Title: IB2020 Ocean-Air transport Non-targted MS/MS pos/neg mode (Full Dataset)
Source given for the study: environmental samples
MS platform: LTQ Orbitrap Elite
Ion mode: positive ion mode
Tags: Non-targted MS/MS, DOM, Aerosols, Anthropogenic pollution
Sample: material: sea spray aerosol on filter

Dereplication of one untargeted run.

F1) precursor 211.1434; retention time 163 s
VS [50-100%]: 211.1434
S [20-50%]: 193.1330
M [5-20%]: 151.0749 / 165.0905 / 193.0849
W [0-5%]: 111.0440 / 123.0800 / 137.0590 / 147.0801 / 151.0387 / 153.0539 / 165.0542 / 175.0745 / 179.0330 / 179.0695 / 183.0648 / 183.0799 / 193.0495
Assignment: The ion is C11H19N2O2+.
Fragment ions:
111.0440 = C6H7O2+
123.0800 = C8H11O+ loss of C3H8N2O
137.0590 = C8H9O2+ loss of C3H10N2
147.0801 = C10H11O+ loss of CH8N2O
151.0749 = C9H11O2+ loss of C2H8N2
165.0905 = C10H13O2+ loss of CH6N2
193.1330 = C11H17N2O+ loss of H2O
211.1434 = C11H19N2O2+ (precursor)

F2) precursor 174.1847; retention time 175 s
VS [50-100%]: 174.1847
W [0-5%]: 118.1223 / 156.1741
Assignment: Ion C10H24NO+, likely [M+H]+ of C10H23NO; structure open.
Fragment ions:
118.1223 = C6H16NO+ loss of C4H8
156.1741 = C10H22N+ loss of H2O
174.1847 = C10H24NO+ (precursor)
Possible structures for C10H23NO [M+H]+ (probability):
2-(dibutylamino)ethanol, CCCCN(CCO)CCCC, p=0.21
something else, p=0.79

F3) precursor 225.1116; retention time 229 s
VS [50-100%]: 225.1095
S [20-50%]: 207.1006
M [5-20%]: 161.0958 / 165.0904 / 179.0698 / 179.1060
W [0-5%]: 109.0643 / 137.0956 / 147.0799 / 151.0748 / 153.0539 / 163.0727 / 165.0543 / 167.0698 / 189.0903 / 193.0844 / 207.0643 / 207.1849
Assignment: No annotation.

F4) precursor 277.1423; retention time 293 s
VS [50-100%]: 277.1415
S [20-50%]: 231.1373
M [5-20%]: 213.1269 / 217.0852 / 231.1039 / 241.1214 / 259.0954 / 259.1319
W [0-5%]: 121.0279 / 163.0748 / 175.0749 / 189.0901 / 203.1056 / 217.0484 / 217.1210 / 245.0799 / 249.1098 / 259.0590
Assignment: Precursor ion composition C16H21O4+; no structure assigned.
Fragment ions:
121.0279 = C7H5O2+
163.0748 = C10H11O2+
175.0749 = C11H11O2+
189.0901 = C12H13O2+ loss of C4H8O2
203.1056 = C13H15O2+ loss of C3H6O2
213.1269 = C15H17O+ loss of CH2O2 + H2O
217.0852 = C13H13O3+ loss of C3H8O
217.1210 = C14H17O2+ loss of C2H4O2
231.1373 = C15H19O2+ loss of CH2O2
241.1214 = C16H17O2+ loss of 2 H2O
259.1319 = C16H19O3+ loss of H2O
277.1415 = C16H21O4+ (precursor)

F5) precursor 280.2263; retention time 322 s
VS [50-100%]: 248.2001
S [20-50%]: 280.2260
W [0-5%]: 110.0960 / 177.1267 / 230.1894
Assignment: Ion C17H30NO2+, likely [M+H]+ of C17H29NO2; structure open.
Fragment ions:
110.0960 = C7H12N+
248.2001 = C16H26NO+ loss of CH4O
280.2260 = C17H30NO2+ (precursor)

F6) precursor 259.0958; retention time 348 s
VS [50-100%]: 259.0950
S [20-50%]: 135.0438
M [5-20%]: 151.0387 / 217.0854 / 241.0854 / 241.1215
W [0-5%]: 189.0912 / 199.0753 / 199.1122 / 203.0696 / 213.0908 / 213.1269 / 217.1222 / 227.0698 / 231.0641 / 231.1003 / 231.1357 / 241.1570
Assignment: The ion is C15H15O4+.
Fragment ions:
135.0438 = C8H7O2+
151.0387 = C8H7O3+
189.0912 = C12H13O2+ loss of C3H2O2
199.0753 = C13H11O2+ loss of C2H4O2
203.0696 = C12H11O3+ loss of C3H4O
213.0908 = C14H13O2+ loss of CH2O2
217.0854 = C13H13O3+ loss of C2H2O
227.0698 = C14H11O3+ loss of CH4O
231.0641 = C13H11O4+ loss of C2H4
231.1003 = C14H15O3+ loss of CO
241.0854 = C15H13O3+ loss of H2O
259.0950 = C15H15O4+ (precursor)

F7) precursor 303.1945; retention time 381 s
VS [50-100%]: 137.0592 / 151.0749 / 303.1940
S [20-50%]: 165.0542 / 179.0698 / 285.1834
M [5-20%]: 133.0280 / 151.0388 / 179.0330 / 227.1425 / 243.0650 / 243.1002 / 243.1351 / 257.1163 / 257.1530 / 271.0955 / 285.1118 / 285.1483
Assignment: The ion is C19H27O3+.
Fragment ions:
133.0280 = C8H5O2+
137.0592 = C8H9O2+
151.0388 = C8H7O3+
151.0749 = C9H11O2+
165.0542 = C9H9O3+
179.0698 = C10H11O3+
227.1425 = C16H19O+ loss of C3H8O2
257.1530 = C17H21O2+ loss of C2H6O
285.1834 = C19H25O2+ loss of H2O
303.1940 = C19H27O3+ (precursor)

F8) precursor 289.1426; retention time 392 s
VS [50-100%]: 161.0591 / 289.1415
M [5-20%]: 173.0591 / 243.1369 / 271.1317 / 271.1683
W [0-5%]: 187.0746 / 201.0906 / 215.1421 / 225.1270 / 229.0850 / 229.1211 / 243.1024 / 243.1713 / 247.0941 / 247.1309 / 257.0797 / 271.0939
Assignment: The ion is C17H21O4+.
Fragment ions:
161.0591 = C10H9O2+
173.0591 = C11H9O2+
187.0746 = C12H11O2+
201.0906 = C13H13O2+ loss of C4H8O2
225.1270 = C16H17O+ loss of CH2O2 + H2O
229.0850 = C14H13O3+ loss of C3H8O
229.1211 = C15H17O2+ loss of C2H4O2
243.1369 = C16H19O2+ loss of CH2O2
271.1317 = C17H19O3+ loss of H2O
289.1415 = C17H21O4+ (precursor)

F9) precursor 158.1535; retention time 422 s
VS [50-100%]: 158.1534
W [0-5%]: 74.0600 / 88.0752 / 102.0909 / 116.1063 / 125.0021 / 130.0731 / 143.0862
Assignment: Ion C9H20NO+, likely [M+H]+ of C9H19NO; structure open.
Fragment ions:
74.0600 = C3H8NO+ loss of C6H12
88.0752 = C4H10NO+ loss of C5H10
102.0909 = C5H12NO+ loss of C4H8
116.1063 = C6H14NO+ loss of C3H6
158.1534 = C9H20NO+ (precursor)
Possible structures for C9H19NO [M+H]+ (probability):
Nonanamide, CCCCCCCCC(N)=O, p=0.30
something else, p=0.70

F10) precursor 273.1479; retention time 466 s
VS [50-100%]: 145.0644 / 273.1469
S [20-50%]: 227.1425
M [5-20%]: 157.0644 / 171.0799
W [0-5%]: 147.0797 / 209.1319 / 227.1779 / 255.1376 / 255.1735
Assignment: The ion is C17H21O3+. Class: Prenol lipids.
Fragment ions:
145.0644 = C10H9O+
157.0644 = C11H9O+
171.0799 = C12H11O+
227.1425 = C16H19O+ loss of CH2O2
273.1469 = C17H21O3+ (precursor)

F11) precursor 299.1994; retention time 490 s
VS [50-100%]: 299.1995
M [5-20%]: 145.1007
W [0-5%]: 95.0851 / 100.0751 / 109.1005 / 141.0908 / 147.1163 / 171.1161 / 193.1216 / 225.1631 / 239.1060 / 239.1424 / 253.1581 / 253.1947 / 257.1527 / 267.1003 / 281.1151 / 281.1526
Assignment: The ion is C20H27O2+.
Fragment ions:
95.0851 = C7H11+
109.1005 = C8H13+
141.0908 = C8H13O2+
145.1007 = C11H13+
147.1163 = C11H15+
171.1161 = C13H15+
193.1216 = C12H17O2+
225.1631 = C17H21+ loss of C3H6O2
239.1424 = C17H19O+ loss of C3H8O
253.1581 = C18H21O+ loss of C2H6O
253.1947 = C19H25+ loss of CH2O2
257.1527 = C17H21O2+ loss of C3H6
299.1995 = C20H27O2+ (precursor)
Possible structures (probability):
CC(C)(O)c1ccc2c(c1)CCC1C(C)(C(=O)O)CCCC21C as [M+H-H2O]+, p=0.08
C=CCc1ccc2c(c1)CCC1C(C)(C(=O)O)CCCC21C as [M+H]+, p=0.03
something else, p=0.89

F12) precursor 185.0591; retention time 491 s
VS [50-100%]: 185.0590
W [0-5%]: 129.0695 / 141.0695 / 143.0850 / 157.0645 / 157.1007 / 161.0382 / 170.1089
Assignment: The ion is C12H9O2+.
Fragment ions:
129.0695 = C10H9+ loss of C2O2
141.0695 = C11H9+ loss of CO2
157.0645 = C11H9O+ loss of CO
185.0590 = C12H9O2+ (precursor)

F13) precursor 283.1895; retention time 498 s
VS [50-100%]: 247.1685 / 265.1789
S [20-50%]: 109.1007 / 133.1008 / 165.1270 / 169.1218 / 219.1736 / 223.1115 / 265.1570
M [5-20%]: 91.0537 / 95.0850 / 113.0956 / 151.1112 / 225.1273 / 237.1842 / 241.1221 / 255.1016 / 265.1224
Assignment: The ion is C16H27O4+.
Fragment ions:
91.0537 = C7H7+
95.0850 = C7H11+
109.1007 = C8H13+
113.0956 = C7H13O+
133.1008 = C10H13+
151.1112 = C10H15O+
165.1270 = C11H17O+
169.1218 = C10H17O2+
219.1736 = C15H23O+ loss of CH2O2 + H2O
237.1842 = C15H25O2+ loss of CH2O2
247.1685 = C16H23O2+ loss of 2 H2O
265.1789 = C16H25O3+ loss of H2O

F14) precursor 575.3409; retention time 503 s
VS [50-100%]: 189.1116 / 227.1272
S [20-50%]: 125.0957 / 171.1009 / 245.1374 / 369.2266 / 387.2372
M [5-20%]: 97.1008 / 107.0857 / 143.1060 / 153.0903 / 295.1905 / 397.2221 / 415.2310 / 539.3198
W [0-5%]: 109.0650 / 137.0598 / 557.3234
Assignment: Ion C29H51O11+, likely [M+H]+ of C29H50O11; structure open.
Fragment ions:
97.1008 = C7H13+
107.0857 = C8H11+
109.0650 = C7H9O+
125.0957 = C8H13O+
137.0598 = C8H9O2+
143.1060 = C8H15O2+
153.0903 = C9H13O2+
171.1009 = C9H15O3+
189.1116 = C9H17O4+
227.1272 = C12H19O4+
245.1374 = C12H21O5+
369.2266 = C20H33O6+
387.2372 = C20H35O7+
415.2310 = C21H35O8+
539.3198 = C29H47O9+ loss of 2 H2O

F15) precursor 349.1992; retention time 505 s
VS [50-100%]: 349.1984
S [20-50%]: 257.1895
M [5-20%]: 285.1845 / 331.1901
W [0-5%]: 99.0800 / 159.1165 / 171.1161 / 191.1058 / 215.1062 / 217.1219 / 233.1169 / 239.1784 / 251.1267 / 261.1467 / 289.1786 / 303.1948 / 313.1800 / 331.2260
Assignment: The ion is C20H29O5+.
Fragment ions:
99.0800 = C6H11O+
159.1165 = C12H15+
171.1161 = C13H15+
191.1058 = C12H15O2+
215.1062 = C14H15O2+
217.1219 = C14H17O2+
233.1169 = C14H17O3+
239.1784 = C18H23+
251.1267 = C14H19O4+ loss of C6H10O
257.1895 = C18H25O+ loss of C2H4O4
261.1467 = C16H21O3+ loss of C4H8O2
285.1845 = C19H25O2+ loss of CH2O2 + H2O
289.1786 = C18H25O3+ loss of C2H4O2
303.1948 = C19H27O3+ loss of CH2O2
331.1901 = C20H27O4+ loss of H2O
349.1984 = C20H29O5+ (precursor)

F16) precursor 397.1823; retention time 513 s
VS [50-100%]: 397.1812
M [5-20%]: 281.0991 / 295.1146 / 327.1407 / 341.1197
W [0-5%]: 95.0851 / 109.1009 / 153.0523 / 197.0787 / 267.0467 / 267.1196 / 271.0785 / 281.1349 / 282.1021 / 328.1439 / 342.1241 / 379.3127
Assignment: Ion C18H30NaO8+, likely [M+Na]+ of C18H30O8; structure open. Class: Carboxylic acids and derivatives.
Fragment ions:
95.0851 = C7H11+
109.1009 = C8H13+
153.0523 = C6H10NaO3+
267.0467 = C10H12NaO7+
267.1196 = C12H20NaO5+
271.0785 = C10H16NaO7+
281.0991 = C12H18NaO6+
281.1349 = C13H22NaO5+
295.1146 = C13H20NaO6+
327.1407 = C14H24NaO7+ loss of C4H6O
341.1197 = C14H22NaO8+ loss of C4H8
397.1812 = C18H30NaO8+ (precursor)

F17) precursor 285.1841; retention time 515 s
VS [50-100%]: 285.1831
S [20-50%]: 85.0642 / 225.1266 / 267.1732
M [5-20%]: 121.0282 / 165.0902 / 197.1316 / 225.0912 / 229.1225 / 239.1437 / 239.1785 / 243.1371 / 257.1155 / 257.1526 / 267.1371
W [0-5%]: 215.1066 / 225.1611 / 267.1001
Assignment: The ion is C19H25O2+.
Fragment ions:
85.0642 = C5H9O+
121.0282 = C7H5O2+
165.0902 = C10H13O2+
197.1316 = C15H17+ loss of C4H8O2
215.1066 = C14H15O2+ loss of C5H10
225.1266 = C16H17O+ loss of C3H8O
229.1225 = C15H17O2+ loss of C4H8
239.1785 = C18H23+ loss of CH2O2
243.1371 = C16H19O2+ loss of C3H6
257.1526 = C17H21O2+ loss of C2H4
267.1732 = C19H23O+ loss of H2O
285.1831 = C19H25O2+ (precursor)

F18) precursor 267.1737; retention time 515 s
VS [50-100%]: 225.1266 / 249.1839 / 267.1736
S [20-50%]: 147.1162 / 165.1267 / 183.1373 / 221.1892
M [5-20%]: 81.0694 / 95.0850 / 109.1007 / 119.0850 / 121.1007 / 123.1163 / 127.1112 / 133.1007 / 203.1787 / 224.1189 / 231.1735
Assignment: The ion is C19H23O+.
Fragment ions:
81.0694 = C6H9+
95.0850 = C7H11+
109.1007 = C8H13+
119.0850 = C9H11+
121.1007 = C9H13+
123.1163 = C9H15+
127.1112 = C8H15O+
133.1007 = C10H13+
147.1162 = C11H15+
165.1267 = C11H17O+
225.1266 = C16H17O+ loss of C3H6
267.1736 = C19H23O+ (precursor)

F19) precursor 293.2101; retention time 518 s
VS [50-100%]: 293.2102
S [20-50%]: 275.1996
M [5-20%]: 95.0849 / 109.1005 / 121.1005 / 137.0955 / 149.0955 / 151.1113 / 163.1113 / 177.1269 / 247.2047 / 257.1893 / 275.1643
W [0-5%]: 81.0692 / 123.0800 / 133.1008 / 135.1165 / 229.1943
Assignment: The ion is C18H29O3+.
Fragment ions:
81.0692 = C6H9+
95.0849 = C7H11+
109.1005 = C8H13+
121.1005 = C9H13+
123.0800 = C8H11O+
133.1008 = C10H13+
135.1165 = C10H15+
137.0955 = C9H13O+
149.0955 = C10H13O+
151.1113 = C10H15O+
163.1113 = C11H15O+
177.1269 = C12H17O+
229.1943 = C17H25+ loss of CH2O2 + H2O
247.2047 = C17H27O+ loss of CH2O2
257.1893 = C18H25O+ loss of 2 H2O
275.1996 = C18H27O2+ loss of H2O
293.2102 = C18H29O3+ (precursor)

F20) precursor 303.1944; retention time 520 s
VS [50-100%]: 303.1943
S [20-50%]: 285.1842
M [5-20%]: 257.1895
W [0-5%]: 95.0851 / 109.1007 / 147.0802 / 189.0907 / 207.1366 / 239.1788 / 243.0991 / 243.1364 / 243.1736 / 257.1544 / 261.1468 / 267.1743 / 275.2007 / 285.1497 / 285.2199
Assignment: The ion is C19H27O3+.
Fragment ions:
95.0851 = C7H11+
109.1007 = C8H13+
147.0802 = C10H11O+
189.0907 = C12H13O2+
207.1366 = C13H19O2+ loss of C6H8O
239.1788 = C18H23+ loss of CH2O2 + H2O
243.1364 = C16H19O2+ loss of C3H8O
243.1736 = C17H23O+ loss of C2H4O2
257.1895 = C18H25O+ loss of CH2O2
261.1468 = C16H21O3+ loss of C3H6
267.1743 = C19H23O+ loss of 2 H2O
285.1842 = C19H25O2+ loss of H2O
303.1943 = C19H27O3+ (precursor)

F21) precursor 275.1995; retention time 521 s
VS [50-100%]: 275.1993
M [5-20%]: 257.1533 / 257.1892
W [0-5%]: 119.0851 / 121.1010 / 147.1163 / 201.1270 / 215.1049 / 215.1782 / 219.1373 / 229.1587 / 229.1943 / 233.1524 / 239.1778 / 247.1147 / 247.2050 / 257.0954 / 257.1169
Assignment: The ion is C18H27O2+.
Fragment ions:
119.0851 = C9H11+
121.1010 = C9H13+
147.1163 = C11H15+
201.1270 = C14H17O+ loss of C4H10O
215.1782 = C16H23+ loss of C2H4O2
219.1373 = C14H19O2+ loss of C4H8
229.1587 = C16H21O+ loss of C2H6O
229.1943 = C17H25+ loss of CH2O2
233.1524 = C15H21O2+ loss of C3H6
239.1778 = C18H23+ loss of 2 H2O
247.2050 = C17H27O+ loss of CO
257.1892 = C18H25O+ loss of H2O
275.1993 = C18H27O2+ (precursor)

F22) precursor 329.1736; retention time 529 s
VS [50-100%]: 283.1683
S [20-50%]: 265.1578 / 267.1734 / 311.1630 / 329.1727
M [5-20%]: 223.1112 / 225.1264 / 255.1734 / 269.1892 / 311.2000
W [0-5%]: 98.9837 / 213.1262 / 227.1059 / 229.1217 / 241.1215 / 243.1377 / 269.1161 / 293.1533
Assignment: Ion C20H25O4+, likely [M+H]+ of C20H24O4; structure open.
Fragment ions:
213.1262 = C15H17O+
223.1112 = C16H15O+
225.1264 = C16H17O+
227.1059 = C15H15O2+
229.1217 = C15H17O2+
241.1215 = C16H17O2+ loss of C4H8O2
255.1734 = C18H23O+ loss of C2H2O3
265.1578 = C19H21O+ loss of CH2O2 + H2O
267.1734 = C19H23O+ loss of CH2O3
269.1161 = C17H17O3+ loss of C3H8O
283.1683 = C19H23O2+ loss of CH2O2
311.1630 = C20H23O3+ loss of H2O
329.1727 = C20H25O4+ (precursor)

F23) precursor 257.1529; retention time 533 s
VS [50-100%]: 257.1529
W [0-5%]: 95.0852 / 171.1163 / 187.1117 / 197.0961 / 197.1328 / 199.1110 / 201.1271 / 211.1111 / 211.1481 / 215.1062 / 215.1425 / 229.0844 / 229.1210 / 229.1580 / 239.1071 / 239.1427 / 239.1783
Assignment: The ion is C17H21O2+.
Fragment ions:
95.0852 = C7H11+
171.1163 = C13H15+ loss of C4H6O2
187.1117 = C13H15O+ loss of C4H6O
197.0961 = C14H13O+ loss of C3H8O
197.1328 = C15H17+ loss of C2H4O2
199.1110 = C14H15O+ loss of C3H6O
201.1271 = C14H17O+ loss of C3H4O
211.1111 = C15H15O+ loss of C2H6O
211.1481 = C16H19+ loss of CH2O2
215.1062 = C14H15O2+ loss of C3H6
215.1425 = C15H19O+ loss of C2H2O
229.1210 = C15H17O2+ loss of C2H4
229.1580 = C16H21O+ loss of CO
239.1427 = C17H19O+ loss of H2O
257.1529 = C17H21O2+ (precursor)

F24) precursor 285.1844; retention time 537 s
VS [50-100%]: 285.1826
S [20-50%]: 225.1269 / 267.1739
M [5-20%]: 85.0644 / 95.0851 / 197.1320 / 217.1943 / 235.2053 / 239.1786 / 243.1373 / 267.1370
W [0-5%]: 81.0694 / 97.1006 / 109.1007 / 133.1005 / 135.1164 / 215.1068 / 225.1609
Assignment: The ion is C19H25O2+.
Fragment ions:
81.0694 = C6H9+
85.0644 = C5H9O+
95.0851 = C7H11+
97.1006 = C7H13+
109.1007 = C8H13+
133.1005 = C10H13+
135.1164 = C10H15+
197.1320 = C15H17+ loss of C4H8O2
215.1068 = C14H15O2+ loss of C5H10
225.1269 = C16H17O+ loss of C3H8O
239.1786 = C18H23+ loss of CH2O2
243.1373 = C16H19O2+ loss of C3H6
267.1739 = C19H23O+ loss of H2O
285.1826 = C19H25O2+ (precursor)

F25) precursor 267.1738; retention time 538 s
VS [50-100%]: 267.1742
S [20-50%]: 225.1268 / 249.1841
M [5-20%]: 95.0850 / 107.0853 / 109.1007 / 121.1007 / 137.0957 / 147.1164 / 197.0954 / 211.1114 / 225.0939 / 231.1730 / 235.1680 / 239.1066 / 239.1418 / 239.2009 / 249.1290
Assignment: The ion is C19H23O+.
Fragment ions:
95.0850 = C7H11+
107.0853 = C8H11+
109.1007 = C8H13+
121.1007 = C9H13+
137.0957 = C9H13O+
147.1164 = C11H15+
197.0954 = C14H13O+ loss of C5H10
211.1114 = C15H15O+ loss of C4H8
225.1268 = C16H17O+ loss of C3H6
239.1418 = C17H19O+ loss of C2H4
267.1742 = C19H23O+ (precursor)

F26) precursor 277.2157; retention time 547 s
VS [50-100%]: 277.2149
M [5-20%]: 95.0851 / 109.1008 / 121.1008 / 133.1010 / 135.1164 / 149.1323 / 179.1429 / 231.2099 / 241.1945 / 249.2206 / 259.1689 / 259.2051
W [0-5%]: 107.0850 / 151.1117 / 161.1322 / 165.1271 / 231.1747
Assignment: The ion is C18H29O2+.
Fragment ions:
95.0851 = C7H11+
107.0850 = C8H11+
109.1008 = C8H13+
121.1008 = C9H13+
133.1010 = C10H13+
135.1164 = C10H15+
149.1323 = C11H17+
151.1117 = C10H15O+
161.1322 = C12H17+
165.1271 = C11H17O+
179.1429 = C12H19O+ loss of C6H10O
231.2099 = C17H27+ loss of CH2O2
241.1945 = C18H25+ loss of 2 H2O
249.2206 = C17H29O+ loss of CO
259.2051 = C18H27O+ loss of H2O
277.2149 = C18H29O2+ (precursor)

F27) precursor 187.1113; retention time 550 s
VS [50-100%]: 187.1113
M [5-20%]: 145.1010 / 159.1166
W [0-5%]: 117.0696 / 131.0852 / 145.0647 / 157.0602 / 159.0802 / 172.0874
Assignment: The ion is C13H15O+.
Fragment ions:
117.0696 = C9H9+ loss of C4H6O
131.0852 = C10H11+ loss of C3H4O
145.0647 = C10H9O+ loss of C3H6
145.1010 = C11H13+ loss of C2H2O
159.0802 = C11H11O+ loss of C2H4
159.1166 = C12H15+ loss of CO
172.0874 = C12H12O+•
187.1113 = C13H15O+ (precursor)

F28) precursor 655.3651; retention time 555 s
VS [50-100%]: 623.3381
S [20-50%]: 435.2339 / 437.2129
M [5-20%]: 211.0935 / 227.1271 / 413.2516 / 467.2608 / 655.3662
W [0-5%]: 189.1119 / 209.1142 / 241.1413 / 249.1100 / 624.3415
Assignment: Ion C32H56NaO12+, likely [M+Na]+ of C32H56O12; structure open.
Fragment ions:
211.0935 = C9H16NaO4+
227.1271 = C12H19O4+
413.2516 = C22H37O7+
435.2339 = C22H36NaO7+
437.2129 = C21H34NaO8+
467.2608 = C23H40NaO8+
623.3381 = C31H52NaO11+ loss of CH4O
655.3662 = C32H56NaO12+ (precursor)

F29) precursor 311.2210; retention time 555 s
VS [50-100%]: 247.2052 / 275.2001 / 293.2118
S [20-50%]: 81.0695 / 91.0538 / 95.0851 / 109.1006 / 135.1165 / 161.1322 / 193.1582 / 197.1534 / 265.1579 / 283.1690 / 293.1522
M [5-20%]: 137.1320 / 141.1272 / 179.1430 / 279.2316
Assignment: The ion is C18H31O4+.
Fragment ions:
81.0695 = C6H9+
91.0538 = C7H7+
95.0851 = C7H11+
109.1006 = C8H13+
135.1165 = C10H15+
137.1320 = C10H17+
141.1272 = C9H17O+
161.1322 = C12H17+
179.1430 = C12H19O+
193.1582 = C13H21O+
197.1534 = C12H21O2+
247.2052 = C17H27O+ loss of CH2O2 + H2O
275.2001 = C18H27O2+ loss of 2 H2O
